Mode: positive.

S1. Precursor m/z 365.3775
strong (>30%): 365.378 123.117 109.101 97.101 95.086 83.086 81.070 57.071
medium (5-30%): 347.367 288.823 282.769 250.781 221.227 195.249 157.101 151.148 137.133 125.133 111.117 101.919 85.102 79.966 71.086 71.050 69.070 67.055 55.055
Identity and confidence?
Best ion formula, uncertain: C25H49O+. Confidence 0.83. Retention time: 22.4 min.
Fragment ions: 365.378 = C25H49O+ (precursor); 347.367 = C25H47+ (H2O lost); 221.227 = C16H29+; 151.148 = C11H19+; 137.133 = C10H17+; 125.133 = C9H17+; 123.117 = C9H15+; 111.117 = C8H15+; 109.101 = C8H13+; 97.101 = C7H13+; 95.086 = C7H11+; 85.102 = C6H13+; 83.086 = C6H11+; 81.070 = C6H9+; 71.086 = C5H11+; 71.050 = C4H7O+; 69.070 = C5H9+; 67.055 = C5H7+; 57.071 = C4H9+; 55.055 = C4H7+

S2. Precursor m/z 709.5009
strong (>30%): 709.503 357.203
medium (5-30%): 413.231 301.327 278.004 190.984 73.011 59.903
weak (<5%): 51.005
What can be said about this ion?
Unassigned. Retention time: 22.7 min.

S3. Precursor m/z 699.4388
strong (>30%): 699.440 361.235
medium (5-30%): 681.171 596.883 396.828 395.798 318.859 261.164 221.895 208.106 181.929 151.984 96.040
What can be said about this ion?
Unassigned. Retention time: 22.9 min.

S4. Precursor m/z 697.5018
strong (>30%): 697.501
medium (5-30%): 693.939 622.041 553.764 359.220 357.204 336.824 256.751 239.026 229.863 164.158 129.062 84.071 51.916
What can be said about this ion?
No annotation. Retention time: 22.7 min.

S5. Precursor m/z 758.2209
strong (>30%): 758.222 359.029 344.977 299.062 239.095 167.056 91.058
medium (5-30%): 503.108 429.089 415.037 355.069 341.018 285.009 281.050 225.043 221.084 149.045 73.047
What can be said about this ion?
No annotation. Retention time: 22.7 min.

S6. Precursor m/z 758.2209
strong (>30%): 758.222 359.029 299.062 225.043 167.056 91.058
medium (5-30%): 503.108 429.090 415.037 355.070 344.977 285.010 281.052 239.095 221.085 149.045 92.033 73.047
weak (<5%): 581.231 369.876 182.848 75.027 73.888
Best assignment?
No confident match or formula. Retention time: 22.4 min.

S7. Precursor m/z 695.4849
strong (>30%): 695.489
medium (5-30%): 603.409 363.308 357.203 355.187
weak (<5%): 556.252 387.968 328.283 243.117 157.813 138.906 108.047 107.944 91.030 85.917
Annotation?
No annotation. Retention time: 22.3 min.

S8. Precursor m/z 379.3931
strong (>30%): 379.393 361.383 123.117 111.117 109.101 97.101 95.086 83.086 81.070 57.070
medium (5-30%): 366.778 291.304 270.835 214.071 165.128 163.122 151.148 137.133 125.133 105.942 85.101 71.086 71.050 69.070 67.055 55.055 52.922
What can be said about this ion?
Ion formula C26H51O+; adduct and structure open. Confidence 0.95. Retention time: 22.9 min.
Fragment ions: 379.393 = C26H51O+ (precursor); 361.383 = C26H49+ (H2O lost); 291.304 = C21H39+ (C5H12O lost); 151.148 = C11H19+; 137.133 = C10H17+; 125.133 = C9H17+; 123.117 = C9H15+; 111.117 = C8H15+; 109.101 = C8H13+; 97.101 = C7H13+; 95.086 = C7H11+; 85.101 = C6H13+; 83.086 = C6H11+; 81.070 = C6H9+; 71.086 = C5H11+; 71.050 = C4H7O+; 69.070 = C5H9+; 67.055 = C5H7+; 57.070 = C4H9+; 55.055 = C4H7+

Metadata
Organism or sample type: Caenorhabditis elegans
MS platform: Q Exactive HF
Preparation in this study: Lyophilized worm pellets or media extracted with methanol, dried, resuspended in methanol. Hypersil GOLD C18 UHPLC, water-acetonitrile with formic acid, Q Exactive HF, ESI positive, MS2 top10.
Genotype: wild type
Strain: N2 (wild type)
Material: worm body (endo-metabolome)
Method: positive mode, MS2 top10
Study: Serotonin biosynthesis and metabolism in C. elegans
